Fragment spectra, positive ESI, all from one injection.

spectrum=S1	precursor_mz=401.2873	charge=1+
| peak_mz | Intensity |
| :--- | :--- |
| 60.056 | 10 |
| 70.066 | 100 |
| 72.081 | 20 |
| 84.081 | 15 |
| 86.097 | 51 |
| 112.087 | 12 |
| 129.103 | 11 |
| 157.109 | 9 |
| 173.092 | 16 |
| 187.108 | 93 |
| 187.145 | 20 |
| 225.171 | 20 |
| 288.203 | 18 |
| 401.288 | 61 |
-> Ion C18H37N6O4+, likely [M+H]+ of C18H36N6O4; structure open. Class: Polypeptides. Confidence 0.97. Elutes at 82 s.

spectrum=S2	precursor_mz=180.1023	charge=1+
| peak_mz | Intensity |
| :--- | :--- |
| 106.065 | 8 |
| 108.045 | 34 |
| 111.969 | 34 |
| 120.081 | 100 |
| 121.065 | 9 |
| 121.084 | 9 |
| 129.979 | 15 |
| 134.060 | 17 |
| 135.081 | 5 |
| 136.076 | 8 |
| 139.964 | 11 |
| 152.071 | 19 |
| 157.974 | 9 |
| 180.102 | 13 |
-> [M+H]+ of C10H13NO2: Methyl l-phenylalaninate, COC(=O)C(N)Cc1ccccc1. Class: Carboxylic acids and derivatives. Confidence 0.91. Elutes at 91 s.
Candidates for C10H13NO2 [M+H]+, with the chance of each: Methyl l-phenylalaninate, COC(=O)C(N)Cc1ccccc1, p=0.91; other, p=0.09

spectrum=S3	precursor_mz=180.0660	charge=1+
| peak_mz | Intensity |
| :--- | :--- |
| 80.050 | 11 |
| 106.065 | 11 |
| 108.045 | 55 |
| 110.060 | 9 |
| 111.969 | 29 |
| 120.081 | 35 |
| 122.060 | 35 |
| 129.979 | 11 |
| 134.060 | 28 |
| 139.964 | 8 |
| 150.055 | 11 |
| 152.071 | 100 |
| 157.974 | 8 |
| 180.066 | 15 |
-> Composition C9H10NO3+; not identified further. Confidence 0.99. Elutes at 93 s.
Candidates, with the chance of each: 2-[2-formyl-5-(hydroxymethyl)pyrrol-1-yl]propanoic acid, CC(C(=O)O)n1c(C=O)ccc1CO as [M+H-H2O]+ (in silico), p=0.12; CC1C(=O)OCc2ccc(C=O)n21 as [M+H]+, p=0.08; other, p=0.80

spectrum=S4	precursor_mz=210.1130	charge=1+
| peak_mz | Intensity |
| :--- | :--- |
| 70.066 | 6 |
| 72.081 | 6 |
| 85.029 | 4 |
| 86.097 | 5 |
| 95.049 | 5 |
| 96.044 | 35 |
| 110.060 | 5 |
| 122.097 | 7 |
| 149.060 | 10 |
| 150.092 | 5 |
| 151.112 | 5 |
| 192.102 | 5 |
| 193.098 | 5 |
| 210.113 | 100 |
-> Composition C11H16NO3+; not identified further. Confidence 0.99. Elutes at 94 s.

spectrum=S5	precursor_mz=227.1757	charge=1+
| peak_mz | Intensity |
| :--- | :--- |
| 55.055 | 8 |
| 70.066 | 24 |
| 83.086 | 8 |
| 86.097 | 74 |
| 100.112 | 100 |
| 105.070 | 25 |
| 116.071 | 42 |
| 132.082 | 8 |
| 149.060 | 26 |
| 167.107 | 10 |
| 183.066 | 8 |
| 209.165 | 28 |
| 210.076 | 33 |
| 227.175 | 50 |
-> Composition C12H23N2O2+; not identified further. Confidence 0.98. Elutes at 94 s.

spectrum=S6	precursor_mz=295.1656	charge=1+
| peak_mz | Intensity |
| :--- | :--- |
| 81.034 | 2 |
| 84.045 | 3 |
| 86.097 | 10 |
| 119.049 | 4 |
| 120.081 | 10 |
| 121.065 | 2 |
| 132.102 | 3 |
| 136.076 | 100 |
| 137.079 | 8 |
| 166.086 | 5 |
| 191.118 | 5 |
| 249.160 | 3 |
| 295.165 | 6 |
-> Neutral formula C15H22N2O4 ([M+H]+); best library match H-Tyr-Leu-OH, SMILES CC(C)CC(NC(=O)C(N)Cc1ccc(O)cc1)C(=O)O. Stereochemistry is not determined. Belongs to Organic acids and derivatives / Carboxylic acids and derivatives. Elutes at 96 s.

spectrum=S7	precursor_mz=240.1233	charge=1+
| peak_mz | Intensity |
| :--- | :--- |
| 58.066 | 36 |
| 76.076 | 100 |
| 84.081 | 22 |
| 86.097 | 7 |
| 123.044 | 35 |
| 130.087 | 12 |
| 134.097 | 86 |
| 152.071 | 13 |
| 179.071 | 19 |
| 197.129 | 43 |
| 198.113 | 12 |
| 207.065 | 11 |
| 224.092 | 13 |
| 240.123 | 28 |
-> Composition C12H18NO4+; not identified further. Confidence 0.94. Elutes at 99 s.

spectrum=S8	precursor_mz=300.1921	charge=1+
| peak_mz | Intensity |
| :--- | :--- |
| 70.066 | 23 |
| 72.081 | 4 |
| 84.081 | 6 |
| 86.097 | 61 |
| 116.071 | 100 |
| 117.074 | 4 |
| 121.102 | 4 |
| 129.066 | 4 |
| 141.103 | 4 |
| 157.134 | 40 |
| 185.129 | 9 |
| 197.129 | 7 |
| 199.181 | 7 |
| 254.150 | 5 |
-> Ion C14H26N3O4+, likely [M+H]+ of C14H25N3O4; structure open. Class: Carboxylic acids and derivatives. Confidence 0.96. Elutes at 100 s.
Candidates for C14H25N3O4 [M+H]+, with the chance of each: Ala-Ile-Pro, CCC(C)C(NC(=O)C(C)N)C(=O)N1CCCC1C(=O)O, p=0.11; Ala-Leu-Pro, CC(C)CC(NC(=O)C(C)N)C(=O)N1CCCC1C(=O)O, p=0.09; other, p=0.80

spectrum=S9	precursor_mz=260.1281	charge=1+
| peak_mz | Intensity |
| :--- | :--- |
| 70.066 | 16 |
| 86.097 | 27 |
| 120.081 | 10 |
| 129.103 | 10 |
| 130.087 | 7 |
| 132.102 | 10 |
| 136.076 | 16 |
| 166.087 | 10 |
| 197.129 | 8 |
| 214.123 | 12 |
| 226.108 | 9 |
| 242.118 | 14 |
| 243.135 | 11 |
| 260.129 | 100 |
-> Tentative composition C15H18NO3+. Confidence 0.80. Elutes at 101 s.

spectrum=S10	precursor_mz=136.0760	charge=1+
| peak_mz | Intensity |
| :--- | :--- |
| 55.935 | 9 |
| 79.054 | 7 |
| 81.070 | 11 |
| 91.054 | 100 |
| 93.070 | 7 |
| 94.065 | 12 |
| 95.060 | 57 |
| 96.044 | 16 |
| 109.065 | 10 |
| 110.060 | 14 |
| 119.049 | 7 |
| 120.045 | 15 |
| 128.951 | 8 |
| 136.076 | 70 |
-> Composition C8H10NO+; not identified further. Confidence 1.00. Elutes at 103 s.

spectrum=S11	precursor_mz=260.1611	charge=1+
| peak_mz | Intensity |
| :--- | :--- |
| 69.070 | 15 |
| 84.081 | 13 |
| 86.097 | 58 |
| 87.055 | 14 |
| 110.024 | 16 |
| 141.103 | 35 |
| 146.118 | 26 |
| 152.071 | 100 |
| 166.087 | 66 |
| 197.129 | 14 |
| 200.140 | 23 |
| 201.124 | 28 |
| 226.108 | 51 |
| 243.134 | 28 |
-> Ion C11H22N3O4+, likely [M+H]+ of C11H21N3O4; structure open. Class: Carboxylic acids and derivatives. Confidence 0.94. Elutes at 104 s.
Candidates for C11H21N3O4 [M+H]+, with the chance of each: CCC(C)C(NC(=O)C(N)CC(N)=O)C(=O)OC (in silico), p=0.10; other, p=0.90

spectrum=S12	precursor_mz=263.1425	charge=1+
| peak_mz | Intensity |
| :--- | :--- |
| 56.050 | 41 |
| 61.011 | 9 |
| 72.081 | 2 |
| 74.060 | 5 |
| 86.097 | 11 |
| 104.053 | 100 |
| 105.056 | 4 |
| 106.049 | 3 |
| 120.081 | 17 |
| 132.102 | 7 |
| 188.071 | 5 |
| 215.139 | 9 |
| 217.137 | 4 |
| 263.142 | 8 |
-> Ion C11H23N2O3S+, likely [M+H]+ of C11H22N2O3S; structure open. Class: Carboxylic acids and derivatives. Confidence 0.97. Elutes at 107 s.
Candidates for C11H22N2O3S [M+H]+, with the chance of each: methionylisoleucine, CCC(C)C(NC(=O)C(N)CCSC)C(=O)O, p=0.30; Met-Leu, CSCCC(N)C(=O)NC(CC(C)C)C(=O)O, p=0.17; other, p=0.53

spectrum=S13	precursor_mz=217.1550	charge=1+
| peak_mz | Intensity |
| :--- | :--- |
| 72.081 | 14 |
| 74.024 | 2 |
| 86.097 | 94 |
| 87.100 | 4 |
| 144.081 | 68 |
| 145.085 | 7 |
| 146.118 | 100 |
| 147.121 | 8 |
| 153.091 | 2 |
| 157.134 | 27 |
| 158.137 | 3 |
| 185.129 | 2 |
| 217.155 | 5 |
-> Ion C10H21N2O3+, likely [M+H]+ of C10H20N2O3; structure open. Class: Carboxylic acids and derivatives. Confidence 0.95. Elutes at 114 s.

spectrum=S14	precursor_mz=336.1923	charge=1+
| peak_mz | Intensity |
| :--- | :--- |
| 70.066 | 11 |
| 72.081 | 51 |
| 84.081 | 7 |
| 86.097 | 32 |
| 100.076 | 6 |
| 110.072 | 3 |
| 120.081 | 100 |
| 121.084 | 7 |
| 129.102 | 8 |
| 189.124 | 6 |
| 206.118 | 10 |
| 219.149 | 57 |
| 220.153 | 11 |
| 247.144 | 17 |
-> Ion C17H26N3O4+, likely [M+H]+ of C17H25N3O4; structure open. Confidence 0.98. Elutes at 114 s.
Candidates for C17H25N3O4 [M+H]+, with the chance of each: Phe-Val-Ala, CC(NC(=O)C(NC(=O)C(N)Cc1ccccc1)C(C)C)C(=O)O, p=0.45; Phe-Ala-Val, CC(NC(=O)C(N)Cc1ccccc1)C(=O)NC(C(=O)O)C(C)C, p=0.08; other, p=0.47

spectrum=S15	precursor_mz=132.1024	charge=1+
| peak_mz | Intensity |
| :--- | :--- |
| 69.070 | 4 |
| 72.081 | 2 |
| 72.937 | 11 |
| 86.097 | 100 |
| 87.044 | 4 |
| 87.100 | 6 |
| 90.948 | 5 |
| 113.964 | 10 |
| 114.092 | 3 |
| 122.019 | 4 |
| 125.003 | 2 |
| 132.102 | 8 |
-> Composition C6H14NO2+; not identified further. Class: Carboxylic acids and derivatives. May be an in-source fragment. Confidence 1.00. Elutes at 115 s.

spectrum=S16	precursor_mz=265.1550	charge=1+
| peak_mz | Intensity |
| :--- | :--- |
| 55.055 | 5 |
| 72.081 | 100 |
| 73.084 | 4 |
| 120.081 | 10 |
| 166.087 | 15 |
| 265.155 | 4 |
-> Putatively Valylphenylalanine (C14H20N2O3, [M+H]+): CC(C)C(N)C(O)=NC(Cc1ccccc1)C(=O)O. Class: Organic acids and derivatives > Carboxylic acids and derivatives. Elutes at 118 s.

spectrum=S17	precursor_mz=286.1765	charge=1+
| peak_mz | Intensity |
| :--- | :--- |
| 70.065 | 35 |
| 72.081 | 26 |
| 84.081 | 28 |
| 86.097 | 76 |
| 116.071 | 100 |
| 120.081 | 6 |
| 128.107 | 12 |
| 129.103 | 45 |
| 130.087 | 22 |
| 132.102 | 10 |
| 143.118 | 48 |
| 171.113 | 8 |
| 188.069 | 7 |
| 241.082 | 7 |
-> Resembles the [M+H]+ spectrum of Leucylproline (CC(C)CC(N)C(=O)N1CCCC1C(=O)O, m/z 229.1547); the precursor differs by +C2H3NO. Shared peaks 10, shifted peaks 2. Ion C13H24N3O4+, neutral C13H23N3O4. The scaffold is a hypothesis. Elutes at 122 s.

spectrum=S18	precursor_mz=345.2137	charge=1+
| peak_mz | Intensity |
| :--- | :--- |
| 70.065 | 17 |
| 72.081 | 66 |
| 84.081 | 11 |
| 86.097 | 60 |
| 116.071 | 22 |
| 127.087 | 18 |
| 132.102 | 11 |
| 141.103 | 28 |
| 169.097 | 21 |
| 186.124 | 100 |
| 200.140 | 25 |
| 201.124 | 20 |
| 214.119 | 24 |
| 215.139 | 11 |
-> Ion C15H29N4O5+, likely [M+H]+ of C15H28N4O5; structure open. Confidence 0.98. Elutes at 123 s.
Candidates for C15H28N4O5 [M+H]+, with the chance of each: Asn-Val-Ile, CCC(C)C(NC(=O)C(NC(=O)C(N)CC(N)=O)C(C)C)C(=O)O, p=0.16; Asn-Val-Leu, CC(C)CC(NC(=O)C(NC(=O)C(N)CC(N)=O)C(C)C)C(=O)O, p=0.06; other, p=0.78

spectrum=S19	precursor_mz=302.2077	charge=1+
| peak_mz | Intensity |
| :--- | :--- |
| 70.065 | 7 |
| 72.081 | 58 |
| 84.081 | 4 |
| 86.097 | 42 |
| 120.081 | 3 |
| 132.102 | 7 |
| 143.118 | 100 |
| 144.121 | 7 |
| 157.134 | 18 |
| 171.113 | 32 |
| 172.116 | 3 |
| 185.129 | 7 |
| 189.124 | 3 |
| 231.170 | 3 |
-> Ion C14H28N3O4+, likely [M+H]+ of C14H27N3O4; structure open. Confidence 1.00. Elutes at 127 s.
Candidates for C14H27N3O4 [M+H]+, with the chance of each: Ala-Val-Ile, CCC(C)C(NC(=O)C(NC(=O)C(C)N)C(C)C)C(=O)O, p=0.18; Ala-Val-Leu, CC(C)CC(NC(=O)C(NC(=O)C(C)N)C(C)C)C(=O)O, p=0.12; other, p=0.70

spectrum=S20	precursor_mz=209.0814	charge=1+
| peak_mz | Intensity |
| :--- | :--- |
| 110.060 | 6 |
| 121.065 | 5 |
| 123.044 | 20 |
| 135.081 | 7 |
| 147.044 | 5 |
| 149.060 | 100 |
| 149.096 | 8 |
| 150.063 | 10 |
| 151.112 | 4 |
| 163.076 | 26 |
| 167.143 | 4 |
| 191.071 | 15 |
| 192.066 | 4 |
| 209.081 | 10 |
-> Composition C11H13O4+; not identified further. Confidence 1.00. Elutes at 131 s.

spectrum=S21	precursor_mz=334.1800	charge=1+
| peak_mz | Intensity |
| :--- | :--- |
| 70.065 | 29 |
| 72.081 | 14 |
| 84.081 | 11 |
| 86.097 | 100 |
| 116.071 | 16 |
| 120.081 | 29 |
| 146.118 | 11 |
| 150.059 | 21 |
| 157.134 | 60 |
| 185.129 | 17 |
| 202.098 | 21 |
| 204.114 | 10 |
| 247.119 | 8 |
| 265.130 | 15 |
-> Ion C14H28N3O4S+, likely [M+H]+ of C14H27N3O4S; structure open. Confidence 0.99. Elutes at 132 s.

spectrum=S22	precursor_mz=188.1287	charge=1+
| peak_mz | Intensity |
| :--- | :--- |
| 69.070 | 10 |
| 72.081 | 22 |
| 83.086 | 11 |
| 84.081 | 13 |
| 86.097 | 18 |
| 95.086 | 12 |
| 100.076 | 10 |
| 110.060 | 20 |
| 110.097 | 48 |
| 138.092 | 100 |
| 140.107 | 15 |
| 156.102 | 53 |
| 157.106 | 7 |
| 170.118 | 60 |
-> Ion C9H18NO3+, likely [M+H]+ of C9H17NO3; structure open. Confidence 0.96. Elutes at 132 s.

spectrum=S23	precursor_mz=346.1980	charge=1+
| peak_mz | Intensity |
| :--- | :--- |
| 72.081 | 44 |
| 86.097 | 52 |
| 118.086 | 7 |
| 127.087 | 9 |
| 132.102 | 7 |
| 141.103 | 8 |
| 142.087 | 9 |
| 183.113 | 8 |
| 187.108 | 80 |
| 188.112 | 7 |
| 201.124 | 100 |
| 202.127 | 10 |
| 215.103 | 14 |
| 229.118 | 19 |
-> Ion C15H28N3O6+, likely [M+H]+ of C15H27N3O6; structure open. Class: Polypeptides. Confidence 0.97. Elutes at 133 s.
Candidates for C15H27N3O6 [M+H]+, with the chance of each: Val-Asp-Ile, CCC(C)C(NC(=O)C(CC(=O)O)NC(=O)C(N)C(C)C)C(=O)O, p=0.09; Val-Asp-Leu, CC(C)CC(NC(=O)C(CC(=O)O)NC(=O)C(N)C(C)C)C(=O)O, p=0.07; other, p=0.84

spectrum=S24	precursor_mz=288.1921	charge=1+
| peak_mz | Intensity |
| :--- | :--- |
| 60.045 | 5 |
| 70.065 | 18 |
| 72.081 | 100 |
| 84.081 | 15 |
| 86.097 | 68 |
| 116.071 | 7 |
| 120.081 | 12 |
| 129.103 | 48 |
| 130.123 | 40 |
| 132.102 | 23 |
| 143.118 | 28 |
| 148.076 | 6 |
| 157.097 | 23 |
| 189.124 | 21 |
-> Ion C13H26N3O4+, likely [M+H]+ of C13H25N3O4; structure open. Class: Polypeptides. Confidence 0.96. Elutes at 134 s.
Candidates for C13H25N3O4 [M+H]+, with the chance of each: Val-Gly-Ile, CCC(C)C(NC(=O)CNC(=O)C(N)C(C)C)C(=O)O, p=0.36; Val-Gly-Leu, CC(C)CC(NC(=O)CNC(=O)C(N)C(C)C)C(=O)O, p=0.09; other, p=0.55

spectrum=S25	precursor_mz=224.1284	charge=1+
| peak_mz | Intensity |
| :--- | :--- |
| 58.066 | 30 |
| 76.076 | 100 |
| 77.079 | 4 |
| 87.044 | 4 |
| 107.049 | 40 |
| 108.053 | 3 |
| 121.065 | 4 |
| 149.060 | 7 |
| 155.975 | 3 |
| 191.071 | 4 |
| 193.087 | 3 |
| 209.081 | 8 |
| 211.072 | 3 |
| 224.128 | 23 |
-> Composition C12H18NO3+; not identified further. Class: Phenols. Confidence 1.00. Elutes at 134 s.

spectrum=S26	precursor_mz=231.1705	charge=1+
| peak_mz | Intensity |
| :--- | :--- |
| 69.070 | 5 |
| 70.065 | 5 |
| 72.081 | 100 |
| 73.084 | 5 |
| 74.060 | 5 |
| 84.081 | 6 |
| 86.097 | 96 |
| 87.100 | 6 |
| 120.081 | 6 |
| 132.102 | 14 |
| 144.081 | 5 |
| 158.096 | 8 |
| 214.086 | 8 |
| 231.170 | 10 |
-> Ion C11H23N2O3+, likely [M+H]+ of C11H22N2O3; structure open. Class: Carboxylic acids and derivatives. Confidence 0.92. Elutes at 134 s.
Candidates for C11H22N2O3 [M+H]+, with the chance of each: Valylleucine, CC(C)CC(NC(=O)C(N)C(C)C)C(=O)O, p=0.08; ValylIsoleucine, CCC(C)C(NC(=O)C(N)C(C)C)C(=O)O, p=0.05; other, p=0.87

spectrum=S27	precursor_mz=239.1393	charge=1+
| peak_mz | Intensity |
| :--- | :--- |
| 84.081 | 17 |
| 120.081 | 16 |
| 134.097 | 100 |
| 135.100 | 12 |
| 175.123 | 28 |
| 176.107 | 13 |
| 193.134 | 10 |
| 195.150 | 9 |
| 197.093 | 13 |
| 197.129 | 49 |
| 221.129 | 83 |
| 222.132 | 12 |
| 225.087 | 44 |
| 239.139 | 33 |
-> Composition C12H19N2O3+; not identified further. Class: Carboxylic acids and derivatives. Confidence 1.00. Elutes at 136 s.

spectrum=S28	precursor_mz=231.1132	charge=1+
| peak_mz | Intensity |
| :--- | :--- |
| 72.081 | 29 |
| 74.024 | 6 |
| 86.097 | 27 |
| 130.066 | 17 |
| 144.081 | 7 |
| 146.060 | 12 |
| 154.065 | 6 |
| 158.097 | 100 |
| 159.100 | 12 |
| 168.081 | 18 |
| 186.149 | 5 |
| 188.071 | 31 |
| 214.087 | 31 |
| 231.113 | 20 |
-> C13H14N2O2, [M+H]+: Tetrahydroharman-3-carboxylic acid or an isomer (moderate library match). c12[nH]c3ccccc3c1CC(C(=O)O)NC2C. Compound class: Alkaloids and derivatives / Harmala alkaloids. Elutes at 137 s.

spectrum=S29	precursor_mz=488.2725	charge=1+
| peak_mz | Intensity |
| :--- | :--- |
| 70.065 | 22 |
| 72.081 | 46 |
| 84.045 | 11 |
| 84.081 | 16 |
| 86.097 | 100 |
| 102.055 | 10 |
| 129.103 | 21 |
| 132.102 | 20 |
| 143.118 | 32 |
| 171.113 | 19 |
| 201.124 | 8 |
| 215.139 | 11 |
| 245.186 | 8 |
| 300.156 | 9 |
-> Ion C21H38N5O8+, likely [M+H]+ of C21H37N5O8; structure open. Confidence 0.94. Elutes at 138 s.

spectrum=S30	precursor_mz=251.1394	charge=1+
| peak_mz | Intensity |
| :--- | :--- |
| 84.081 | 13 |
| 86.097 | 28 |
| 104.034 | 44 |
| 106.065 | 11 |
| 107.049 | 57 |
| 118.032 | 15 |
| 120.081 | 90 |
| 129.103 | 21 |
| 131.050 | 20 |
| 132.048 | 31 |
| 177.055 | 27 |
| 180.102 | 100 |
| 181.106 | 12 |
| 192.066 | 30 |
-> Ion C13H19N2O3+, likely [M+H]+ of C13H18N2O3; structure open. Class: Carboxylic acids and derivatives. Confidence 0.94. Elutes at 141 s.
Candidates for C13H18N2O3 [M+H]+, with the chance of each: COC(=O)C(Cc1ccccc1)NC(=O)C(C)N, p=0.18; other, p=0.82

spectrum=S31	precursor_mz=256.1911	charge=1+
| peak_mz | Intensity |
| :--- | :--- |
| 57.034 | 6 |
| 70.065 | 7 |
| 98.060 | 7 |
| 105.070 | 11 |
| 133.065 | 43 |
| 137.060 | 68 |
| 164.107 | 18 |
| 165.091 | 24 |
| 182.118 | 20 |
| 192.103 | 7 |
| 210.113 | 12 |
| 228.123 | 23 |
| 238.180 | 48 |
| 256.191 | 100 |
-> Tentative composition C14H26NO3+. Confidence 0.85. Elutes at 143 s.

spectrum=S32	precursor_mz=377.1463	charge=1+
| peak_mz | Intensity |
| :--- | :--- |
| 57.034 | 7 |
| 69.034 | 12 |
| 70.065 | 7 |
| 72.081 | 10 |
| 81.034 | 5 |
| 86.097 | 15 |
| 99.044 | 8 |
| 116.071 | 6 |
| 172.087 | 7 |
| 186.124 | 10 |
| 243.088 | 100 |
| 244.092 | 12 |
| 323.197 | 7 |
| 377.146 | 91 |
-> [M+H]+ of C17H20N4O6. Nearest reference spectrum Riboflavin, Cc1cc2nc3c(=O)[nH]c(=O)nc-3n(CC(O)C(O)C(O)CO)c2cc1C; the fit is partial, so an isomer is as likely. Belongs to Organoheterocyclic compounds / Pteridines and derivatives. Elutes at 146 s.

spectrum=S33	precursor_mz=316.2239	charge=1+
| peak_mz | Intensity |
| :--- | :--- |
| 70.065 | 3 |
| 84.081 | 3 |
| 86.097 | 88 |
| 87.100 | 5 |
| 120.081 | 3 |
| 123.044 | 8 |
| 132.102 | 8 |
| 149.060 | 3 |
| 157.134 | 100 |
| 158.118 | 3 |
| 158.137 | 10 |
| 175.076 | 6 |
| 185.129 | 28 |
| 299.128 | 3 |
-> Ion C15H30N3O4+, likely [M+H]+ of C15H29N3O4; structure open. Confidence 0.99. Elutes at 147 s.
Candidates for C15H29N3O4 [M+H]+, with the chance of each: Ala-Ile-Ile, CCC(C)C(NC(=O)C(NC(=O)C(C)N)C(C)CC)C(=O)O, p=0.08; Ala-Ile-Leu, CCC(C)C(NC(=O)C(C)N)C(=O)NC(CC(C)C)C(=O)O, p=0.06; Ala-Leu-Ile, CCC(C)C(NC(=O)C(CC(C)C)NC(=O)C(C)N)C(=O)O, p=0.05; Ala-Leu-Leu, CC(C)CC(NC(=O)C(CC(C)C)NC(=O)C(C)N)C(=O)O, p=0.03; other, p=0.78

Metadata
Sample origin: Homo sapiens
Mass spectrometer: Q Exactive
Preparation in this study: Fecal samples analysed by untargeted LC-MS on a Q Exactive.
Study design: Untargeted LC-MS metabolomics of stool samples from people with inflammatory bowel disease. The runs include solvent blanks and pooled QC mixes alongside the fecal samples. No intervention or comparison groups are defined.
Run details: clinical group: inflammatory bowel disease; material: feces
Dataset: IBD Stool Samples Metabolomics
Tags: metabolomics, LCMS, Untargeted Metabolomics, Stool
